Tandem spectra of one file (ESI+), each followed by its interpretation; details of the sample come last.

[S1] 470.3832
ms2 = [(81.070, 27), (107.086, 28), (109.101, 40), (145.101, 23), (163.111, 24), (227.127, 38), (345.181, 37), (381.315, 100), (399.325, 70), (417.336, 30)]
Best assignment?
Ion formula C27H52NO5+; adduct and structure open. Confidence 1.00. Observed at 303 s.
Peak formulas, by exact mass: 417.336: C27H45O3+ loss of 2 H2O + NH3 | 399.325: C27H43O2+ loss of H9NO3 | 381.315: C27H41O+ loss of H11NO4 | 227.127: C12H19O4+ | 163.111: C11H15O+ | 145.101: C11H13+ | 109.101: C8H13+ | 107.086: C8H11+ | 81.070: C6H9+

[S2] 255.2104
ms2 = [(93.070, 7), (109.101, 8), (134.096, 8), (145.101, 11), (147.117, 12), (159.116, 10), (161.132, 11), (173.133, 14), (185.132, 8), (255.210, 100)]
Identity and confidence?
Ion formula C19H27+; adduct and structure open. Class: Steroids and steroid derivatives. Confidence 1.00. Observed at 304 s.
Peak formulas, by exact mass: 255.210: C19H27+ (precursor) | 185.132: C14H17+ loss of C5H10 | 173.133: C13H17+ loss of C6H10 | 161.132: C12H17+ loss of C7H10 | 159.116: C12H15+ loss of C7H12 | 147.117: C11H15+ | 145.101: C11H13+ | 109.101: C8H13+ | 93.070: C7H9+

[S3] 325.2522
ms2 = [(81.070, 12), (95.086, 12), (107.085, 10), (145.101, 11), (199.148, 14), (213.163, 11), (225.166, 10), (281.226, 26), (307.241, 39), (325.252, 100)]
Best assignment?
Ion formula C23H33O+; adduct and structure open. Confidence 0.95. Observed at 305 s.
Peak formulas, by exact mass: 325.252: C23H33O+ (precursor) | 307.241: C23H31+ loss of H2O | 281.226: C21H29+ loss of C2H4O | 213.163: C16H21+ | 199.148: C15H19+ | 145.101: C11H13+ | 107.085: C8H11+ | 95.086: C7H11+ | 81.070: C6H9+

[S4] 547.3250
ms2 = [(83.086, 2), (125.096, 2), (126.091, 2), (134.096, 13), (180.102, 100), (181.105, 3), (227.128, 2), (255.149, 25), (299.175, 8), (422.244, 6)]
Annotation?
Unassigned. Observed at 306 s.

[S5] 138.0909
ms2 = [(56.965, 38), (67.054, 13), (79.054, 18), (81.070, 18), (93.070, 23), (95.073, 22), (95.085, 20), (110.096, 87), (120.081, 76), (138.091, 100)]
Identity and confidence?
Ion formula C8H12NO+; adduct and structure open. Confidence 0.98. Observed at 307 s.
Peak formulas, by exact mass: 138.091: C8H12NO+ (precursor) | 120.081: C8H10N+ loss of H2O | 110.096: C7H12N+ loss of CO | 95.085: C7H11+ loss of HNCO | 93.070: C7H9+ loss of CH3NO | 81.070: C6H9+ loss of C2H3NO | 79.054: C6H7+ loss of C2H5NO | 67.054: C5H7+ loss of C3H5NO

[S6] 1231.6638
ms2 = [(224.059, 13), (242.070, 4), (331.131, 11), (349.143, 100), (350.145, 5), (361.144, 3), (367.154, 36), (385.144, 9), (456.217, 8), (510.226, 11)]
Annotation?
Not annotated. Observed at 309 s.

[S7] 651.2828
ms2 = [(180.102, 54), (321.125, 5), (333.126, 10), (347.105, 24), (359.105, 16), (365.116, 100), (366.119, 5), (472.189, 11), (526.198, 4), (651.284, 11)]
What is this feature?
No confident match or formula. Observed at 309 s.

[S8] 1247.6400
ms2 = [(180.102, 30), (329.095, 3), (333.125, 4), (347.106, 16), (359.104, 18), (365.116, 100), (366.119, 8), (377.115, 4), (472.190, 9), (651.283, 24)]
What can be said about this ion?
Unknown. Observed at 310 s.

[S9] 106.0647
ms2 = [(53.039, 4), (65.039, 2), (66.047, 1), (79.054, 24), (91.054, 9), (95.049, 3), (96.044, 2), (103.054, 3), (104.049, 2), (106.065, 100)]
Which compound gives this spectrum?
Ion formula C7H8N+; adduct and structure open. Confidence 0.99. Observed at 310 s.
Peak formulas, by exact mass: 106.065: C7H8N+ (precursor) | 79.054: C6H7+ loss of HCN | 65.039: C5H5+ loss of C2H3N | 53.039: C4H5+ loss of C3H3N

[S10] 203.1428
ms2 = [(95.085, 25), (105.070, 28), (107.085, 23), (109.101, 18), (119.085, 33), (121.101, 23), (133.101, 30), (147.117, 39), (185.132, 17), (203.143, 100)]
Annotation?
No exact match. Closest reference: 3-(2-methylpropyl)-3a,4,5,6-tetrahydro-2-benzofuran-1(3h)-one, CC(C)CC1OC(=O)C2=CCCCC21 ([M+H-H2O]+ 177.1274), shifted by +26.0157 (+C2H2). That gives C14H19O+. Suggests C2H2 more (two carbons and a double bond). The link is tentative. Observed at 311 s.
Peak formulas, by exact mass: 203.143: C14H19O+ (precursor) | 185.132: C14H17+ loss of H2O | 147.117: C11H15+ loss of C3H4O | 133.101: C10H13+ loss of C4H6O | 121.101: C9H13+ loss of C5H6O | 119.085: C9H11+ loss of C5H8O | 109.101: C8H13+ loss of C6H6O | 107.085: C8H11+ loss of C6H8O | 105.070: C8H9+ loss of C6H10O | 95.085: C7H11+

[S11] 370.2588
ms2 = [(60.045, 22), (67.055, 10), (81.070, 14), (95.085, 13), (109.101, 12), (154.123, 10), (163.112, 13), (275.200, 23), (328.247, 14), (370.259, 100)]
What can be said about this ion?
Ion formula C20H36NO5+; adduct and structure open. Confidence 0.99. Observed at 312 s.
Peak formulas, by exact mass: 370.259: C20H36NO5+ (precursor) | 328.247: C18H34NO4+ loss of C2H2O | 275.200: C18H27O2+ loss of C2H9NO3 | 163.112: C11H15O+ | 154.123: C9H16NO+ | 109.101: C8H13+ | 95.085: C7H11+ | 81.070: C6H9+ | 67.055: C5H7+ | 60.045: C2H6NO+

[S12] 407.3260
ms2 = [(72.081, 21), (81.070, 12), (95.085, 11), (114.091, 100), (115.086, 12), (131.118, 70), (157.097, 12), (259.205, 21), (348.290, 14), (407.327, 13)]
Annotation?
C24H43N2O3+; most likely C24H42N2O3 as [M+H]+. No structure assigned. Confidence 0.72. Observed at 313 s.
Peak formulas, by exact mass: 407.327: C24H43N2O3+ (precursor) | 348.290: C22H38NO2+ loss of C2H5NO | 259.205: C18H27O+ | 157.097: C7H13N2O2+ | 131.118: C6H15N2O+ | 115.086: C5H11N2O+ | 114.091: C6H12NO+ | 95.085: C7H11+ | 81.070: C6H9+ | 72.081: C4H10N+

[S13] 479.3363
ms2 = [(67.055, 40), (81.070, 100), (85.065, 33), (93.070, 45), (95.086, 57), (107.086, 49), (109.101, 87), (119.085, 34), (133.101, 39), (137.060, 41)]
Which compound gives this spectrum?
C28H47O6+; most likely C28H46O6 as [M+H]+. No structure assigned. Confidence 0.82. Observed at 317 s.
Peak formulas, by exact mass: 137.060: C8H9O2+ | 133.101: C10H13+ | 119.085: C9H11+ | 109.101: C8H13+ | 107.086: C8H11+ | 95.086: C7H11+ | 93.070: C7H9+ | 85.065: C5H9O+ | 81.070: C6H9+ | 67.055: C5H7+

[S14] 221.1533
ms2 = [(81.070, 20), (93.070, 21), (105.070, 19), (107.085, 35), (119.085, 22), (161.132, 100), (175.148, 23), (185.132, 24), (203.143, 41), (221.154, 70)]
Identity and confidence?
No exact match. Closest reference: Walleminone, C=C1CC(O)C(O)C(C)C(=O)CC2C1CC2(C)C ([M+H-H2O]+ 235.1693), shifted by -14.0157 (-CH2). Ion formula C14H21O2+. The formula is firmer than the structure. Observed at 321 s.
Peak formulas, by exact mass: 221.154: C14H21O2+ (precursor) | 203.143: C14H19O+ loss of H2O | 185.132: C14H17+ loss of 2 H2O | 175.148: C13H19+ loss of CH2O2 | 161.132: C12H17+ loss of C2H4O2 | 119.085: C9H11+ | 107.085: C8H11+ | 105.070: C8H9+ | 93.070: C7H9+ | 81.070: C6H9+

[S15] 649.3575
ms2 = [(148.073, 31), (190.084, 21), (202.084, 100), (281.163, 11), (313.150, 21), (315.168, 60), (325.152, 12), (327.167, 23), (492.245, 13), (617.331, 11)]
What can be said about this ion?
Unassigned. Observed at 321 s.

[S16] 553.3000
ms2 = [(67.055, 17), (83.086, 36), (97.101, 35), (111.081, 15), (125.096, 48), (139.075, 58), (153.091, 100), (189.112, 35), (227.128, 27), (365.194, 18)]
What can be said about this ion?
Ion formula probably C29H45O10+. This ion alone may not settle the call. Confidence 0.70. Observed at 323 s.
Peak formulas, by exact mass: 227.128: C12H19O4+ | 189.112: C9H17O4+ | 153.091: C9H13O2+ | 139.075: C8H11O2+ | 125.096: C8H13O+ | 111.081: C7H11O+ | 97.101: C7H13+ | 83.086: C6H11+ | 67.055: C5H7+

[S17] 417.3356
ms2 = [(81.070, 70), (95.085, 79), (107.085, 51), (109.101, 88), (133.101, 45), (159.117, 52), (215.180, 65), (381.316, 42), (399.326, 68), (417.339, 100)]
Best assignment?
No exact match. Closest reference: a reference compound, CC(C)CCCC(C)C1CCC2C3CC4OC45CC(O)CCC5(C)C3CCC12C ([M+H]+ 403.3571), shifted by +13.9793 (+O -H2). Likely C27H44O3, observed as [M+H]+. Likely change: CH2 oxidized to a carbonyl. The scaffold is a hypothesis. Observed at 326 s.
Peak formulas, by exact mass: 417.339: C27H45O3+ (precursor) | 399.326: C27H43O2+ loss of H2O | 381.316: C27H41O+ loss of 2 H2O | 215.180: C16H23+ | 159.117: C12H15+ | 133.101: C10H13+ | 109.101: C8H13+ | 107.085: C8H11+ | 95.085: C7H11+ | 81.070: C6H9+

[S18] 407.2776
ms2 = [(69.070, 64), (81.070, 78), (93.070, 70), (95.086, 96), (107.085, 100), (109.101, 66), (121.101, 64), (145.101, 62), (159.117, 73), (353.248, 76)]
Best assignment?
Not annotated. Observed at 326 s.

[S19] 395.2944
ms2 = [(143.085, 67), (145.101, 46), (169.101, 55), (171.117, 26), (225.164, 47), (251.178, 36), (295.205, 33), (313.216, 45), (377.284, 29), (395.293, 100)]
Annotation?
Ion formula C27H39O2+; adduct and structure open. Confidence 0.99. Observed at 327 s.
Peak formulas, by exact mass: 395.293: C27H39O2+ (precursor) | 377.284: C27H37O+ loss of H2O | 313.216: C21H29O2+ loss of C6H10 | 295.205: C21H27O+ | 251.178: C19H23+ | 225.164: C17H21+ | 171.117: C13H15+ | 169.101: C13H13+ | 145.101: C11H13+ | 143.085: C11H11+

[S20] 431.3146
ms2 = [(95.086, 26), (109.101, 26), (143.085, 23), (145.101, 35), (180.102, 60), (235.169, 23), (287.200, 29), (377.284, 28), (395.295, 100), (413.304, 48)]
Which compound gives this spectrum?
Ion formula C27H43O4+; adduct and structure open. Confidence 1.00. Observed at 328 s.
Peak formulas, by exact mass: 413.304: C27H41O3+ loss of H2O | 395.295: C27H39O2+ loss of 2 H2O | 377.284: C27H37O+ loss of 3 H2O | 287.200: C19H27O2+ | 235.169: C15H23O2+ | 145.101: C11H13+ | 143.085: C11H11+ | 109.101: C8H13+ | 95.086: C7H11+

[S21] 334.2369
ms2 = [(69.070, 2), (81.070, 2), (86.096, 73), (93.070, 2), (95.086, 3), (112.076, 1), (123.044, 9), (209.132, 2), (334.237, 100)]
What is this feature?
C20H32NO3+; most likely C20H31NO3 as [M+H]+. No structure assigned. Confidence 0.92. Observed at 329 s.
Candidates for C20H31NO3 [M+H]+, with the chance of each: O=C(CCCCCCCCc1ccc(O)c(O)c1)N1CCCCC1 (in silico): 22% | none of these: 78%
Peak formulas, by exact mass: 334.237: C20H32NO3+ (precursor) | 123.044: C7H7O2+ | 95.086: C7H11+ | 86.096: C5H12N+

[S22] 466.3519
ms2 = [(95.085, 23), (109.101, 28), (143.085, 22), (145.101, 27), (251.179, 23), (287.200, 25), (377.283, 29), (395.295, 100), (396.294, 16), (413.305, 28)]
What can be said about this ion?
C27H48NO5+; most likely C27H44O5 as [M+NH4]+. No structure assigned. Confidence 0.95. Observed at 329 s.
Candidates for C27H44O5 [M+NH4]+, with the chance of each: 3alpha,12alpha-Dihydroxy-7-oxo-5beta-cholestan-26-oic acid, CC(CCCC(C)C1CCC2C3C(=O)CC4CC(O)CCC4(C)C3CC(O)C12C)C(=O)O: 15% | CC1(C)CCC(C(C)(O)C2CCC3(O)C4=CCC5CC(O)C(O)CC5(C)C4CCC23C)O1: 4% | none of these: 81%
Peak formulas, by exact mass: 413.305: C27H41O3+ loss of 2 H2O + NH3 | 395.295: C27H39O2+ loss of H9NO3 | 377.283: C27H37O+ loss of H11NO4 | 251.179: C19H23+ | 145.101: C11H13+ | 143.085: C11H11+ | 109.101: C8H13+ | 95.085: C7H11+

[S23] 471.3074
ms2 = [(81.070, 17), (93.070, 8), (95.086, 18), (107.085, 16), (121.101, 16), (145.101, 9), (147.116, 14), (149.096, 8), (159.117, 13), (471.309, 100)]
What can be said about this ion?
C27H44NaO5+; most likely C27H44O5 as [M+Na]+. No structure assigned. This ion alone may not settle the call. Confidence 0.90. Observed at 330 s.
Peak formulas, by exact mass: 471.309: C27H44NaO5+ (precursor) | 159.117: C12H15+ | 149.096: C10H13O+ | 147.116: C11H15+ | 145.101: C11H13+ | 121.101: C9H13+ | 107.085: C8H11+ | 95.086: C7H11+ | 93.070: C7H9+ | 81.070: C6H9+

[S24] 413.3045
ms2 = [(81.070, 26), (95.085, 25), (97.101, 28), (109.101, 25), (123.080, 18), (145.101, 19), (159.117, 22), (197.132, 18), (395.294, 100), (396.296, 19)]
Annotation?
No confident match or formula. Observed at 330 s.

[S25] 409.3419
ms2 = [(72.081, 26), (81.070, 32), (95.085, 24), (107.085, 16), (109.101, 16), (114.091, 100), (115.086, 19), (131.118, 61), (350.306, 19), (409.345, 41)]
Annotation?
C24H45N2O3+; most likely C24H44N2O3 as [M+H]+. No structure assigned. Confidence 0.78. Observed at 332 s.
Peak formulas, by exact mass: 409.345: C24H45N2O3+ (precursor) | 350.306: C22H40NO2+ loss of C2H5NO | 131.118: C6H15N2O+ | 115.086: C5H11N2O+ | 114.091: C6H12NO+ | 109.101: C8H13+ | 107.085: C8H11+ | 95.085: C7H11+ | 81.070: C6H9+ | 72.081: C4H10N+

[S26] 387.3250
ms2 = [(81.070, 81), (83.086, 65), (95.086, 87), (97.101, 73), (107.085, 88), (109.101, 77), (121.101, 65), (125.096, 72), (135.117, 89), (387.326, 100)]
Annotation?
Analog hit: 24(S)-hydroxycholesterol | CC(C)C(O)CCC(C)C1CCC2C3CC=C4CC(O)CCC4(C)C3CCC12C | [M+H-H2O]+ | delta +1.9793 | +O -CH2. Ion formula C26H43O2+. The scaffold is a hypothesis. Observed at 332 s.
Peak formulas, by exact mass: 387.326: C26H43O2+ (precursor) | 135.117: C10H15+ | 125.096: C8H13O+ | 121.101: C9H13+ | 109.101: C8H13+ | 107.085: C8H11+ | 97.101: C7H13+ | 95.086: C7H11+ | 83.086: C6H11+ | 81.070: C6H9+

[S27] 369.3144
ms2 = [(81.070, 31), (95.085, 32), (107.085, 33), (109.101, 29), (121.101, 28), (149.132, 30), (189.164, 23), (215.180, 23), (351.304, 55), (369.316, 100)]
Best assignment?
Ion formula C26H41O+; adduct and structure open. Class: Steroids and steroid derivatives. Confidence 1.00. Observed at 332 s.
Peak formulas, by exact mass: 369.316: C26H41O+ (precursor) | 351.304: C26H39+ loss of H2O | 215.180: C16H23+ | 189.164: C14H21+ | 149.132: C11H17+ | 121.101: C9H13+ | 109.101: C8H13+ | 107.085: C8H11+ | 95.085: C7H11+ | 81.070: C6H9+

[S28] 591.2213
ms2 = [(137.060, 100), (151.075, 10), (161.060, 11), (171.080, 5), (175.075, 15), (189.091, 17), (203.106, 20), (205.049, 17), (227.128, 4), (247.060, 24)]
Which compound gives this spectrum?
Unassigned. Observed at 335 s.

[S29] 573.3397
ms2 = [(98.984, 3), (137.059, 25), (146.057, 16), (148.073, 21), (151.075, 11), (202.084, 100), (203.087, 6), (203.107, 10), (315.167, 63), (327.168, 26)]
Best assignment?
Unassigned. Observed at 337 s.

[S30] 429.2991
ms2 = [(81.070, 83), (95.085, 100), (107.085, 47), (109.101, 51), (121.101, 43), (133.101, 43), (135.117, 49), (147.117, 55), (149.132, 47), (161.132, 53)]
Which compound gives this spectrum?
Ion formula C27H41O4+; adduct and structure open. Confidence 0.98. Observed at 338 s.
Peak formulas, by exact mass: 161.132: C12H17+ | 149.132: C11H17+ | 147.117: C11H15+ | 135.117: C10H15+ | 133.101: C10H13+ | 121.101: C9H13+ | 109.101: C8H13+ | 107.085: C8H11+ | 95.085: C7H11+ | 81.070: C6H9+

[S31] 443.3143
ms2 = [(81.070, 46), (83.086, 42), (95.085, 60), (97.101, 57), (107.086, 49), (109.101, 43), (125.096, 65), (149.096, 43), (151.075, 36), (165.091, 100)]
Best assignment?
Ion formula probably C28H43O4+. This ion alone may not settle the call. Confidence 0.76. Observed at 338 s.
Peak formulas, by exact mass: 165.091: C10H13O2+ | 151.075: C9H11O2+ | 149.096: C10H13O+ | 125.096: C8H13O+ | 109.101: C8H13+ | 107.086: C8H11+ | 97.101: C7H13+ | 95.085: C7H11+ | 83.086: C6H11+ | 81.070: C6H9+

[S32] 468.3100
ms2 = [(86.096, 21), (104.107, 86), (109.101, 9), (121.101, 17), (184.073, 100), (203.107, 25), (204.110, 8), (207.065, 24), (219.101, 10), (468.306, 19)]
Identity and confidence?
lysophosphatidylcholine; LPC 14:0; C22H46NO7P; [M+H]+. Observed at 338 s.
Peak formulas, by exact mass: 468.306: C22H47NO7P+ (precursor) | 219.101: C13H15O3+ | 207.065: C11H11O4+ | 203.107: C13H15O2+ | 184.073: C5H15NO4P+ | 121.101: C9H13+ | 109.101: C8H13+ | 104.107: C5H14NO+ | 86.096: C5H12N+

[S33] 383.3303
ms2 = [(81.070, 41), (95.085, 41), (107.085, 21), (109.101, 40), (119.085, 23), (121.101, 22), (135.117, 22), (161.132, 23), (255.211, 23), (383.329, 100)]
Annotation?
The ion is best explained as C27H43O+. Observed at 339 s.
Peak formulas, by exact mass: 383.329: C27H43O+ (precursor) | 255.211: C19H27+ | 161.132: C12H17+ | 135.117: C10H15+ | 121.101: C9H13+ | 119.085: C9H11+ | 109.101: C8H13+ | 107.085: C8H11+ | 95.085: C7H11+ | 81.070: C6H9+

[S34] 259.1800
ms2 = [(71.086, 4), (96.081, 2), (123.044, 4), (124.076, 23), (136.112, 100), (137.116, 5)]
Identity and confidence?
Ion formula probably C16H23N2O+. Confidence 0.50. Observed at 340 s.
Peak formulas, by exact mass: 136.112: C9H14N+ | 124.076: C7H10NO+

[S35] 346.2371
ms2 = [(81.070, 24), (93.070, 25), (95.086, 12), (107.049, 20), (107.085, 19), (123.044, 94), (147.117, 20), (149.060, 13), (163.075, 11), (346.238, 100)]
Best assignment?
C21H32NO3+; most likely C21H28O3 as [M+NH4]+. No structure assigned. Confidence 0.71. Observed at 340 s.
Peak formulas, by exact mass: 346.238: C21H32NO3+ (precursor) | 163.075: C10H11O2+ | 149.060: C9H9O2+ | 147.117: C11H15+ | 123.044: C7H7O2+ | 107.085: C8H11+ | 107.049: C7H7O+ | 95.086: C7H11+ | 93.070: C7H9+ | 81.070: C6H9+

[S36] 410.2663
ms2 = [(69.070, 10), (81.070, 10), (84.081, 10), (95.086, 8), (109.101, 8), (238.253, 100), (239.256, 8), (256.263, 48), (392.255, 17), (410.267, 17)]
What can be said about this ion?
Lipid LPE O-14:1 (C19H40NO6P, [M+H]+); chains and positions are not fixed. Confidence 0.92. Observed at 340 s.
Peak formulas, by exact mass: 410.267: C19H41NO6P+ (precursor) | 392.255: C19H39NO5P+ loss of H2O | 256.263: C16H34NO+ | 238.253: C16H32N+ | 109.101: C8H13+ | 95.086: C7H11+ | 84.081: C5H10N+ | 81.070: C6H9+ | 69.070: C5H9+

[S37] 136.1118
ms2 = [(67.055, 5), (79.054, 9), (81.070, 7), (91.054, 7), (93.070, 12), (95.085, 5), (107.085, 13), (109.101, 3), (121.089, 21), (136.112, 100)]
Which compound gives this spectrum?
Ion formula C9H14N+; adduct and structure open. Confidence 1.00. May be an in-source fragment of S34. Observed at 341 s.
Peak formulas, by exact mass: 136.112: C9H14N+ (precursor) | 121.089: C8H11N+• | 109.101: C8H13+ loss of HCN | 107.085: C8H11+ loss of CH3N | 95.085: C7H11+ loss of C2H3N | 93.070: C7H9+ loss of C2H5N | 91.054: C7H7+ loss of C2H7N | 81.070: C6H9+ loss of C3H5N | 79.054: C6H7+ loss of C3H7N | 67.055: C5H7+ loss of C4H7N

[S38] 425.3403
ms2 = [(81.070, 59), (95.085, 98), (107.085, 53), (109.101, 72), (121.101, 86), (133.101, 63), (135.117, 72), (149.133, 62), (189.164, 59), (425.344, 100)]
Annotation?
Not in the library, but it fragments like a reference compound (CC(=CCCC(C)C1CCC2(C)C3=CCC4C(C)(C)C(=O)CCC4(C)C3CCC12C)C(=O)O) offset by -30.0106 = -CH2O. That gives C29H44O2 ([M+H]+). The link is tentative. Observed at 342 s.
Peak formulas, by exact mass: 425.344: C29H45O2+ (precursor) | 189.164: C14H21+ | 149.133: C11H17+ | 135.117: C10H15+ | 133.101: C10H13+ | 121.101: C9H13+ | 109.101: C8H13+ | 107.085: C8H11+ | 95.085: C7H11+ | 81.070: C6H9+

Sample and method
Species: Homo sapiens
Mass spectrometer: Q Exactive
This injection: treatment: baseline (normal sleep); extract: ethanol-water (9:1); material: stool; method: C18 reverse phase, positive mode, Q Exactive; time: visit 2
Data set: ONR Primary - Stool
Repository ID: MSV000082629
